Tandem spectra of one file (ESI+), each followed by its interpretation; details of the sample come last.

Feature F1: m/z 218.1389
183.1014 (1.00) <C10H15O3+ loss of H2O + NH3>
99.0440 (0.34) <C5H7O2+>
162.1488 (0.33) <C8H20NO2+ loss of C2O2>
165.0909 (0.31) <C10H13O2+ loss of 2 H2O + NH3>
155.1066 (0.15) <C9H15O2+ loss of CH5NO2>
144.1382 (0.14)
123.0803 (0.10)
137.0960 (0.09) <C9H13O+ loss of CH7NO3>
127.0752 (0.08) <C7H11O2+ loss of C3H9NO2>
88.0757 (0.08)
141.0909 (0.06) <C8H13O2+ loss of C2H7NO2>
119.0854 (0.05) <C9H11+ loss of CH9NO4>
147.0803 (0.05) <C10H11O+ loss of H9NO3>
174.1851 (0.05)
95.0854 (0.05) <C7H11+>
125.0596 (0.05) <C7H9O2+ loss of C3H11NO2>
102.0913 (0.04)
130.1224 (0.03)
93.0698 (0.03)
106.0862 (0.02)
142.1590 (0.02)
81.0700 (0.02)
109.1011 (0.02)
100.1120 (0.02)
160.1333 (0.01)
156.1746 (0.01)
118.1226 (0.01)
97.0647 (0.01)
95.0491 (0.01)
113.0959 (0.01)
What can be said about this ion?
Ion formula C10H20NO4+; adduct and structure open. It comes off at 185 s.

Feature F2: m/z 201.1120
99.0439 (1.00) <C5H7O2+>
183.1014 (0.51) <C10H15O3+ loss of H2O>
165.0909 (0.30) <C10H13O2+ loss of 2 H2O>
155.1065 (0.27) <C9H15O2+ loss of CH2O2>
137.0959 (0.21) <C9H13O+ loss of CH2O2 + H2O>
127.0752 (0.21) <C7H11O2+ loss of C3H6O2>
123.0803 (0.19)
141.0908 (0.16) <C8H13O2+ loss of C2H4O2>
95.0854 (0.15) <C7H11+>
125.0595 (0.12) <C7H9O2+ loss of C3H8O2>
119.0854 (0.10) <C9H11+ loss of CH6O4>
147.0802 (0.09) <C10H11O+ loss of 3 H2O>
93.0698 (0.07) <C7H9+>
81.0699 (0.07) <C6H9+>
109.1010 (0.06) <C8H13+ loss of C2H4O4>
97.0647 (0.05) <C6H9O+>
109.0647 (0.05) <C7H9O+ loss of C3H8O3>
95.0491 (0.04) <C6H7O+>
85.0648 (0.02)
113.0959 (0.02)
105.0697 (0.02)
79.0543 (0.01)
111.0439 (0.01)
81.0336 (0.01)
101.0596 (0.01)
113.0596 (0.01)
What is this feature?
Ion formula C10H17O4+; adduct and structure open. It comes off at 187 s.

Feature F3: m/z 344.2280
89.0598 (1.00) <C4H9O2+>
133.0860 (0.69)
130.1591 (0.49)
327.2016 (0.28) <C14H31O8+ loss of NH3>
144.1020 (0.25)
177.1122 (0.14) <C8H17O4+>
126.0914 (0.06)
98.0965 (0.05)
87.0442 (0.03)
283.1754 (0.03)
239.1492 (0.03)
326.1971 (0.03)
309.1336 (0.03)
291.1227 (0.02)
221.1378 (0.02)
309.0964 (0.02)
114.0915 (0.02)
291.0862 (0.02)
95.0491 (0.02)
172.1331 (0.01)
263.0921 (0.01)
107.0703 (0.01)
99.0441 (0.01)
151.0756 (0.01)
146.1177 (0.01)
131.0704 (0.01)
273.1121 (0.01)
327.1076 (0.01)
281.1030 (0.01)
245.1173 (0.01)
Best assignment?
Ion formula C14H34NO8+; adduct and structure open. It comes off at 180 s.

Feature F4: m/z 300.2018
89.0598 (1.00) <C4H9O2+>
133.0859 (0.62)
283.1752 (0.42) <C12H27O7+ loss of NH3>
177.1122 (0.17)
130.1591 (0.14)
195.1227 (0.04) <C8H19O5+>
239.1489 (0.03)
87.0442 (0.02)
151.0965 (0.01)
107.0703 (0.01)
221.1384 (0.01)
Best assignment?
C12H26O7, seen as [M+NH4]+; assigned to Hexaethylene glycol, OCCOCCOCCOCCOCCOCCO. Likely class: Organooxygen compounds. It comes off at 178 s.
Ranked candidates for C12H26O7 [M+NH4]+: Hexaethylene glycol, OCCOCCOCCOCCOCCOCCO: 94%; not listed: 6%

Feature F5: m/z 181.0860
181.0859 (1.00) <precursor>
135.0805 (0.70)
93.0700 (0.61) <C7H9+ loss of C3H4O3>
163.0754 (0.57) <C10H11O2+ loss of H2O>
123.0441 (0.49) <C7H7O2+ loss of C3H6O>
121.0649 (0.33) <C8H9O+ loss of C2H4O2>
111.0805 (0.30) <C7H11O+ loss of C3H2O2>
95.0492 (0.29) <C6H7O+ loss of C4H6O2>
139.0754 (0.29) <C8H11O2+ loss of C2H2O>
107.0856 (0.23) <C8H11+ loss of C2H2O3>
153.0911 (0.20) <C9H13O2+ loss of CO>
99.0441 (0.19) <C5H7O2+ loss of C5H6O>
121.1012 (0.18)
83.0493 (0.14) <C5H7O+ loss of C5H6O2>
123.0804 (0.13)
91.0543 (0.12) <C7H7+ loss of C3H6O3>
79.0544 (0.09) <C6H7+>
109.0649 (0.09) <C7H9O+ loss of C3H4O2>
117.0699 (0.08) <C9H9+ loss of CH2O2 + H2O>
163.1117 (0.08)
97.0648 (0.07) <C6H9O+ loss of C4H4O2>
141.0546 (0.07) <C7H9O3+ loss of C3H4>
119.0856 (0.06) <C9H11+ loss of CH2O3>
105.0700 (0.06) <C8H9+ loss of C2H4O3>
125.0962 (0.06) <C8H13O+ loss of C2O2>
81.0701 (0.06) <C6H9+>
145.1012 (0.05)
95.0855 (0.05) <C7H11+ loss of C3H2O3>
127.0753 (0.04) <C7H11O2+ loss of C3H2O>
111.0441 (0.04) <C6H7O2+ loss of C4H6O>
107.0492 (0.04) <C7H7O+ loss of C3H6O2>
135.1165 (0.03)
85.0285 (0.03) <C4H5O2+ loss of C6H8O>
137.0598 (0.03) <C8H9O2+ loss of C2H4O>
83.0857 (0.03) <C6H11+ loss of C4H2O3>
145.0648 (0.03) <C10H9O+ loss of 2 H2O>
Best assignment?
Ion formula C10H13O3+; adduct and structure open. It comes off at 185 s.

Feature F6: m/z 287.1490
125.0598 (1.00) <C7H9O2+>
251.1279 (0.45) <C14H19O4+ loss of 2 H2O>
209.1173 (0.33) <C12H17O3+ loss of C2H6O3>
127.0754 (0.25) <C7H11O2+>
101.0598 (0.20) <C5H9O2+>
233.1173 (0.16) <C14H17O3+ loss of 3 H2O>
205.1224 (0.16) <C13H17O2+ loss of CH6O4>
139.0754 (0.13) <C8H11O2+>
156.1748 (0.13)
111.0805 (0.12) <C7H11O+>
215.1070 (0.11) <C14H15O2+ loss of H8O4>
269.1361 (0.10)
97.0649 (0.10) <C6H9O+>
187.1119 (0.09) <C13H15O+>
99.0441 (0.09) <C5H7O2+>
191.1067 (0.09) <C12H15O2+ loss of C2H8O4>
123.0805 (0.09)
113.0597 (0.08) <C6H9O2+>
129.0546 (0.07) <C6H9O3+>
95.0856 (0.07) <C7H11+>
109.0649 (0.07) <C7H9O+>
173.0962 (0.06) <C12H13O+>
127.0578 (0.06)
81.0701 (0.05) <C6H9+>
141.0911 (0.05) <C8H13O2+>
145.1011 (0.05) <C11H13+>
95.0492 (0.05) <C6H7O+>
163.1119 (0.05) <C11H15O+>
135.0805 (0.05)
93.0700 (0.04) <C7H9+>
163.0755 (0.04)
107.0856 (0.04) <C8H11+>
223.1324 (0.04)
159.1170 (0.04)
223.0971 (0.04)
121.0649 (0.03)
What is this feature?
Ion formula C14H23O6+; adduct and structure open. It comes off at 184 s.

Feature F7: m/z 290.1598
237.1122 (1.00) <C13H17O4+ loss of 2 H2O + NH3>
195.1016 (0.60) <C11H15O3+ loss of C2H9NO3>
255.1227 (0.48) <C13H19O5+ loss of H2O + NH3>
219.1017 (0.22) <C13H15O3+ loss of H9NO3>
191.1066 (0.21) <C12H15O2+ loss of CH9NO4>
177.0910 (0.17) <C11H13O2+>
101.0597 (0.17) <C5H9O2+>
167.1067 (0.16) <C10H15O2+>
273.1332 (0.14) <C13H21O6+ loss of NH3>
209.1172 (0.12) <C12H17O3+ loss of CH7NO3>
149.0962 (0.11)
129.0546 (0.10) <C6H9O3+>
125.0597 (0.09) <C7H9O2+>
173.0961 (0.07) <C12H13O+>
127.0753 (0.06) <C7H11O2+>
153.0910 (0.05) <C9H13O2+>
125.0961 (0.05) <C8H13O+>
201.0909 (0.04) <C13H13O2+ loss of H11NO4>
99.0440 (0.04) <C5H7O2+>
193.1223 (0.04) <C12H17O2+ loss of CH7NO4>
109.0648 (0.04)
135.0804 (0.04)
163.1117 (0.03)
159.0805 (0.03)
255.0871 (0.03)
139.0753 (0.03)
81.0700 (0.03)
213.1122 (0.03)
175.1118 (0.03)
135.0439 (0.02)
145.1013 (0.02)
209.0823 (0.02)
121.0648 (0.02)
95.0491 (0.02)
83.0492 (0.02)
111.0805 (0.02)
What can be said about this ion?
Ion C13H24NO6+, likely [M+NH4]+ of C13H20O6; structure open. It comes off at 185 s.

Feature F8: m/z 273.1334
237.1124 (1.00) <C13H17O4+ loss of 2 H2O>
195.1017 (0.92) <C11H15O3+ loss of C2H6O3>
191.1067 (0.38) <C12H15O2+ loss of CH6O4>
101.0598 (0.38) <C5H9O2+>
167.1068 (0.36) <C10H15O2+>
219.1017 (0.31) <C13H15O3+ loss of 3 H2O>
177.0911 (0.30) <C11H13O2+ loss of C2H8O4>
149.0962 (0.26)
125.0598 (0.22) <C7H9O2+>
99.0441 (0.21) <C5H7O2+>
173.0963 (0.17) <C12H13O+>
129.0547 (0.17) <C6H9O3+>
255.1233 (0.17) <C13H19O5+ loss of H2O>
209.1172 (0.16) <C12H17O3+ loss of CH2O2 + H2O>
109.0649 (0.16) <C7H9O+>
125.0961 (0.14) <C8H13O+>
153.0911 (0.12) <C9H13O2+>
135.0805 (0.12)
237.0775 (0.12)
114.0914 (0.12)
95.0492 (0.11) <C6H7O+>
127.0754 (0.10) <C7H11O2+>
209.0813 (0.10) <C11H13O4+ loss of C2H8O2>
121.0648 (0.10) <C8H9O+>
93.0700 (0.10) <C7H9+>
159.0806 (0.09) <C11H11O+>
191.0704 (0.09) <C11H11O3+ loss of C2H10O3>
97.0649 (0.09) <C6H9O+>
163.1119 (0.09) <C11H15O+>
139.0754 (0.08) <C8H11O2+>
145.1013 (0.08) <C11H13+>
81.0701 (0.08) <C6H9+>
201.0910 (0.08) <C13H13O2+ loss of H8O4>
83.0493 (0.08) <C5H7O+>
111.0805 (0.08) <C7H11O+>
167.0702 (0.07) <C9H11O3+>
Best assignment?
Ion formula C13H21O6+; adduct and structure open. It comes off at 180 s.

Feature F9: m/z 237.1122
177.0911 (1.00) <C11H13O2+ loss of C2H4O2>
191.1066 (0.96) <C12H15O2+ loss of CH2O2>
205.0531 (0.92)
149.0962 (0.77)
219.1001 (0.75)
237.1109 (0.74) <precursor>
99.0441 (0.60) <C5H7O2+>
173.0962 (0.56) <C12H13O+ loss of CH2O2 + H2O>
89.0598 (0.55) <C4H9O2+>
195.1015 (0.51) <C11H15O3+ loss of C2H2O>
121.0649 (0.48) <C8H9O+>
93.0700 (0.45) <C7H9+>
95.0492 (0.43) <C6H7O+>
167.1067 (0.43) <C10H15O2+ loss of C3H2O2>
113.0597 (0.43) <C6H9O2+>
125.0598 (0.39) <C7H9O2+>
159.0806 (0.39) <C11H11O+ loss of C2H6O3>
145.1012 (0.38) <C11H13+ loss of C2H4O4>
123.0805 (0.37)
133.0860 (0.34)
109.0649 (0.34) <C7H9O+>
131.0857 (0.33) <C10H11+>
187.0425 (0.32)
135.0805 (0.31)
95.0856 (0.30) <C7H11+>
125.0962 (0.29) <C8H13O+>
191.0704 (0.27) <C11H11O3+ loss of C2H6O>
201.0909 (0.26) <C13H13O2+ loss of 2 H2O>
81.0701 (0.24) <C6H9+>
107.0856 (0.24) <C8H11+>
163.0754 (0.23) <C10H11O2+ loss of C3H6O2>
135.0441 (0.23) <C8H7O2+>
163.1118 (0.23) <C11H15O+ loss of C2H2O3>
153.0911 (0.22) <C9H13O2+ loss of C4H4O2>
105.0699 (0.22) <C8H9+>
121.1012 (0.21)
Annotation?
Ion formula C13H17O4+; adduct and structure open. It comes off at 183 s.

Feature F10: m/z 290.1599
237.1121 (1.00) <C13H17O4+ loss of 2 H2O + NH3>
195.1015 (0.57) <C11H15O3+ loss of C2H9NO3>
255.1227 (0.51) <C13H19O5+ loss of H2O + NH3>
219.1015 (0.26) <C13H15O3+ loss of H9NO3>
191.1066 (0.24) <C12H15O2+ loss of CH9NO4>
125.0597 (0.22) <C7H9O2+>
273.1330 (0.19) <C13H21O6+ loss of NH3>
209.1171 (0.18) <C12H17O3+ loss of CH7NO3>
177.0910 (0.18) <C11H13O2+>
167.1066 (0.16) <C10H15O2+>
101.0597 (0.16) <C5H9O2+>
149.0961 (0.11)
129.0545 (0.10) <C6H9O3+>
173.0961 (0.09) <C12H13O+>
99.0440 (0.08) <C5H7O2+>
127.0753 (0.07) <C7H11O2+>
209.0814 (0.06) <C11H13O4+ loss of C2H11NO2>
201.0909 (0.06) <C13H13O2+ loss of H11NO4>
255.0867 (0.06)
153.0910 (0.05) <C9H13O2+>
109.0648 (0.05) <C7H9O+>
237.0783 (0.05)
135.0804 (0.05)
193.1223 (0.05) <C12H17O2+ loss of CH7NO4>
125.0960 (0.05) <C8H13O+>
159.0804 (0.04) <C11H11O+>
163.1117 (0.04) <C11H15O+>
167.0703 (0.04)
113.0596 (0.04)
81.0700 (0.03)
95.0491 (0.03)
121.0647 (0.03)
175.1117 (0.03)
227.0916 (0.03)
165.0910 (0.03)
139.0754 (0.03)
Which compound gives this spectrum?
Ion C13H24NO6+, likely [M+NH4]+ of C13H20O6; structure open. It comes off at 179 s.

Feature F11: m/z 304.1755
125.0597 (1.00) <C7H9O2+>
251.1278 (0.77) <C14H19O4+ loss of 2 H2O + NH3>
269.1384 (0.47) <C14H21O5+ loss of H2O + NH3>
209.1172 (0.39) <C12H17O3+ loss of C2H9NO3>
127.0753 (0.30) <C7H11O2+>
269.1024 (0.27)
251.0917 (0.22)
287.1490 (0.22) <C14H23O6+ loss of NH3>
233.1172 (0.20) <C14H17O3+ loss of H9NO3>
101.0597 (0.18) <C5H9O2+>
139.0753 (0.16) <C8H11O2+>
205.1223 (0.16) <C13H17O2+ loss of CH9NO4>
223.0968 (0.13) <C12H15O4+ loss of C2H11NO2>
215.1068 (0.12) <C14H15O2+ loss of H11NO4>
99.0440 (0.12) <C5H7O2+>
113.0597 (0.11) <C6H9O2+>
111.0804 (0.09) <C7H11O+>
287.1128 (0.09)
181.0860 (0.09)
187.1117 (0.09) <C13H15O+>
97.0648 (0.09) <C6H9O+>
205.0861 (0.09) <C12H13O3+ loss of C2H13NO3>
129.0546 (0.08) <C6H9O3+>
241.1072 (0.08) <C12H17O5+ loss of C2H9NO>
191.1066 (0.08) <C12H15O2+>
123.0804 (0.07)
141.0910 (0.07) <C8H13O2+>
233.0820 (0.07)
209.0828 (0.06)
95.0855 (0.06) <C7H11+>
163.0754 (0.06) <C10H11O2+>
173.0960 (0.06) <C12H13O+>
207.1016 (0.06) <C12H15O3+ loss of C2H11NO3>
109.0648 (0.06) <C7H9O+>
95.0492 (0.05) <C6H7O+>
135.0804 (0.05)
What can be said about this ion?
Ion C14H26NO6+, likely [M+NH4]+ of C14H22O6; structure open. It comes off at 180 s.

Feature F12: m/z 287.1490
125.0598 (1.00) <C7H9O2+>
251.1278 (0.45) <C14H19O4+ loss of 2 H2O>
209.1173 (0.35) <C12H17O3+ loss of C2H6O3>
127.0754 (0.27) <C7H11O2+>
101.0598 (0.20) <C5H9O2+>
233.1173 (0.17) <C14H17O3+ loss of 3 H2O>
205.1224 (0.16) <C13H17O2+ loss of CH6O4>
139.0754 (0.14) <C8H11O2+>
130.1591 (0.14)
111.0805 (0.13) <C7H11O+>
215.1069 (0.12) <C14H15O2+ loss of H8O4>
97.0649 (0.11) <C6H9O+>
99.0441 (0.11) <C5H7O2+>
187.1118 (0.10) <C13H15O+>
191.1067 (0.10) <C12H15O2+ loss of C2H8O4>
269.1350 (0.10)
123.0804 (0.09)
113.0597 (0.08) <C6H9O2+>
95.0855 (0.08) <C7H11+>
109.0648 (0.08) <C7H9O+>
129.0547 (0.08) <C6H9O3+>
95.0492 (0.07) <C6H7O+>
173.0962 (0.07) <C12H13O+>
145.1012 (0.06) <C11H13+>
205.0862 (0.06) <C12H13O3+ loss of C2H10O3>
141.0909 (0.06) <C8H13O2+>
163.0755 (0.06)
81.0701 (0.06) <C6H9+>
135.0804 (0.06)
163.1117 (0.06) <C11H15O+>
107.0855 (0.05) <C8H11+>
93.0700 (0.05) <C7H9+>
149.0961 (0.04)
223.0972 (0.04) <C12H15O4+ loss of C2H8O2>
121.1012 (0.04)
121.0649 (0.04) <C8H9O+>
What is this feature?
Ion formula C14H23O6+; adduct and structure open. It comes off at 178 s.

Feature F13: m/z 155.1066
97.0648 (1.00) <C6H9O+ loss of C3H6O>
155.1066 (0.93) <precursor>
99.0440 (0.61) <C5H7O2+ loss of C4H8>
95.0492 (0.44) <C6H7O+ loss of C3H8O>
127.0753 (0.44) <C7H11O2+ loss of C2H4>
95.0855 (0.42) <C7H11+ loss of C2H4O2>
109.0648 (0.34) <C7H9O+ loss of C2H6O>
137.0597 (0.28)
81.0700 (0.22) <C6H9+ loss of C3H6O2>
137.0960 (0.19) <C9H13O+ loss of H2O>
85.0649 (0.16) <C5H9O+ loss of C4H6O>
109.1011 (0.14) <C8H13+ loss of CH2O2>
93.0699 (0.12) <C7H9+ loss of C2H6O2>
79.0544 (0.11) <C6H7+ loss of C3H8O2>
107.0855 (0.06) <C8H11+ loss of CH4O2>
119.0855 (0.04) <C9H11+ loss of 2 H2O>
113.0960 (0.04)
125.0960 (0.03)
91.0542 (0.02)
113.0596 (0.02)
111.0803 (0.02)
81.0337 (0.01)
Best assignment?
Ion formula C9H15O2+; adduct and structure open. May be an in-source fragment. It comes off at 177 s.

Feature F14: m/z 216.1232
141.0546 (1.00) <C7H9O3+ loss of C3H9NO>
181.0859 (0.50) <C10H13O3+ loss of H2O + NH3>
95.0492 (0.33) <C6H7O+>
199.0965 (0.21) <C10H15O4+ loss of NH3>
163.0754 (0.21) <C10H11O2+ loss of 2 H2O + NH3>
121.0648 (0.15) <C8H9O+ loss of C2H9NO3>
93.0699 (0.13) <C7H9+>
139.0754 (0.13) <C8H11O2+ loss of C2H7NO2>
153.0910 (0.12) <C9H13O2+ loss of CH5NO2>
101.0597 (0.11) <C5H9O2+>
135.0804 (0.10)
99.0441 (0.09) <C5H7O2+>
111.0804 (0.09) <C7H11O+>
119.0855 (0.07) <C9H11+ loss of CH7NO4>
142.1227 (0.05)
83.0493 (0.03)
123.0441 (0.03)
97.0648 (0.03)
119.0491 (0.03)
107.0856 (0.02)
79.0544 (0.02)
157.0861 (0.02)
91.0542 (0.01)
125.0960 (0.01)
109.0648 (0.01)
95.0855 (0.01)
216.1229 (0.01) <precursor>
114.0914 (0.01)
152.0789 (0.01)
100.0757 (0.01)
Identity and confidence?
Ion C10H18NO4+, likely [M+NH4]+ of C10H14O4; structure open. It comes off at 183 s.

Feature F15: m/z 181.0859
135.0805 (1.00)
181.0859 (0.90) <precursor>
163.0755 (0.68) <C10H11O2+ loss of H2O>
93.0700 (0.62) <C7H9+ loss of C3H4O3>
95.0492 (0.51) <C6H7O+ loss of C4H6O2>
99.0441 (0.48)
123.0441 (0.47) <C7H7O2+ loss of C3H6O>
111.0805 (0.44) <C7H11O+ loss of C3H2O2>
121.0648 (0.36) <C8H9O+ loss of C2H4O2>
153.0911 (0.36) <C9H13O2+ loss of CO>
139.0754 (0.30) <C8H11O2+ loss of C2H2O>
107.0856 (0.26) <C8H11+ loss of C2H2O3>
83.0493 (0.22) <C5H7O+ loss of C5H6O2>
117.0699 (0.15)
91.0543 (0.12)
79.0545 (0.11) <C6H7+>
125.0962 (0.10) <C8H13O+ loss of C2O2>
97.0649 (0.09) <C6H9O+ loss of C4H4O2>
109.0648 (0.08)
145.0649 (0.06)
107.0492 (0.06) <C7H7O+ loss of C3H6O2>
121.1012 (0.06)
123.0804 (0.05)
95.0856 (0.04)
83.0857 (0.04)
111.0443 (0.04) <C6H7O2+ loss of C4H6O>
105.0699 (0.04)
127.0754 (0.03)
81.0701 (0.03) <C6H9+>
119.0856 (0.03)
85.0286 (0.02)
163.1112 (0.02)
115.0542 (0.02)
137.0600 (0.02) <C8H9O2+ loss of C2H4O>
97.0285 (0.02)
141.0549 (0.02)
Identity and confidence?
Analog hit: 3,4-dihydroxyphenylglycol | OCC(O)c1ccc(O)c(O)c1 | [M+H-H2O]+ | delta +28.0313 | +C2H4. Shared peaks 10, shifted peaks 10. Ion formula C10H13O3+. The link is tentative. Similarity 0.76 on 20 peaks. It comes off at 177 s.

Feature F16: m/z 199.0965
95.0491 (1.00) <C6H7O+>
153.0910 (0.74) <C9H13O2+ loss of CH2O2>
181.0859 (0.67) <C10H13O3+ loss of H2O>
135.0804 (0.63)
139.0753 (0.57) <C8H11O2+ loss of C2H4O2>
111.0804 (0.56) <C7H11O+ loss of C3H4O3>
93.0699 (0.49) <C7H9+>
121.0648 (0.45) <C8H9O+ loss of C2H6O3>
163.0753 (0.40) <C10H11O2+ loss of 2 H2O>
141.0546 (0.25)
97.0648 (0.22) <C6H9O+>
109.0648 (0.22) <C7H9O+ loss of C3H6O3>
107.0855 (0.19) <C8H11+ loss of C2H4O4>
119.0855 (0.19) <C9H11+ loss of CH4O4>
123.0804 (0.17)
99.0441 (0.17)
79.0544 (0.16) <C6H7+>
109.1012 (0.15) <C8H13+ loss of C2H2O4>
199.0963 (0.11) <precursor>
123.0440 (0.10) <C7H7O2+ loss of C3H8O2>
91.0542 (0.09) <C7H7+>
125.0961 (0.08) <C8H13O+ loss of C2H2O3>
127.0753 (0.08)
95.0855 (0.07)
121.1011 (0.07)
101.0598 (0.07)
83.0493 (0.06) <C5H7O+>
119.0492 (0.06) <C8H7O+ loss of C2H8O3>
117.0698 (0.06) <C9H9+ loss of CH6O4>
105.0699 (0.06) <C8H9+ loss of C2H6O4>
81.0701 (0.05) <C6H9+>
111.0441 (0.05)
163.1117 (0.05)
99.0804 (0.04)
83.0856 (0.04) <C6H11+>
145.1011 (0.04)
Which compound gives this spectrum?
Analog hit: 7,8-dihydroxy-3,5,7-trimethyl-8,8a-dihydro-1H-isochromen-6(7H)-one | CC1=CC2=C(C)C(=O)C(C)(O)C(O)C2CO1 | [M+H]+ | delta -26.0157 | -C2H2. (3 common, 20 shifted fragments) That gives C10H14O4 ([M+H]+). The link is tentative. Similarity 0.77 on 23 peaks. Possibly an in-source product of F14. It comes off at 181 s.

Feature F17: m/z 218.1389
183.1014 (1.00) <C10H15O3+ loss of H2O + NH3>
99.0440 (0.35) <C5H7O2+>
165.0909 (0.34) <C10H13O2+ loss of 2 H2O + NH3>
162.1487 (0.19) <C8H20NO2+ loss of C2O2>
155.1065 (0.15) <C9H15O2+ loss of CH5NO2>
137.0960 (0.11) <C9H13O+ loss of CH7NO3>
123.0803 (0.10)
127.0752 (0.08) <C7H11O2+ loss of C3H9NO2>
144.1382 (0.08)
141.0909 (0.06) <C8H13O2+ loss of C2H7NO2>
95.0854 (0.06) <C7H11+>
125.0596 (0.05) <C7H9O2+ loss of C3H11NO2>
119.0854 (0.05) <C9H11+ loss of CH9NO4>
147.0803 (0.05) <C10H11O+ loss of H9NO3>
88.0757 (0.05)
93.0698 (0.03)
174.1851 (0.03)
102.0912 (0.02)
109.1011 (0.02)
81.0699 (0.02)
130.1224 (0.02)
106.0862 (0.02)
97.0647 (0.01)
156.1745 (0.01)
95.0491 (0.01)
142.1590 (0.01)
109.0647 (0.01)
201.1121 (0.01)
Annotation?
Ion formula C10H20NO4+; adduct and structure open. It comes off at 179 s.

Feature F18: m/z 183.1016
99.0440 (1.00) <C5H7O2+ loss of C5H8O>
165.0910 (0.63) <C10H13O2+ loss of H2O>
125.0597 (0.61) <C7H9O2+ loss of C3H6O>
123.0804 (0.53)
137.0960 (0.47) <C9H13O+ loss of CH2O2>
183.1015 (0.46) <precursor>
95.0855 (0.29) <C7H11+ loss of C3H4O3>
155.1066 (0.28) <C9H15O2+ loss of CO>
97.0648 (0.27) <C6H9O+ loss of C4H6O2>
93.0699 (0.25) <C7H9+ loss of C3H6O3>
147.0804 (0.24) <C10H11O+ loss of 2 H2O>
127.0753 (0.20) <C7H11O2+ loss of C3H4O>
119.0855 (0.20) <C9H11+ loss of CH2O2 + H2O>
109.1012 (0.14) <C8H13+ loss of C2H2O3>
81.0700 (0.14) <C6H9+>
141.0909 (0.12) <C8H13O2+ loss of C2H2O>
165.0547 (0.11)
155.0704 (0.07) <C8H11O3+ loss of C2H4>
137.0598 (0.07) <C8H9O2+ loss of C2H6O>
109.0648 (0.06) <C7H9O+ loss of C3H6O2>
95.0491 (0.05) <C6H7O+ loss of C4H8O2>
105.0698 (0.04) <C8H9+ loss of C2H6O3>
79.0544 (0.04)
101.0597 (0.03)
85.0649 (0.03)
113.0596 (0.03)
83.0492 (0.03)
91.0541 (0.02)
85.0284 (0.02)
81.0336 (0.02)
129.0699 (0.01)
107.0855 (0.01)
107.0490 (0.01)
121.1011 (0.01)
Best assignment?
Ion formula C10H15O3+; adduct and structure open. It comes off at 182 s.

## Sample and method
Source given for the study: environmental samples
MS platform: Q Exactive
Study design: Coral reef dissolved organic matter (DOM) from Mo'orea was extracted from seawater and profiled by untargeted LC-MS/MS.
Method: Q Exactive LC-MS/MS, PPL extract
Setting: coral reef, Mo'orea
Material: seawater DOM (PPL extract)
Study: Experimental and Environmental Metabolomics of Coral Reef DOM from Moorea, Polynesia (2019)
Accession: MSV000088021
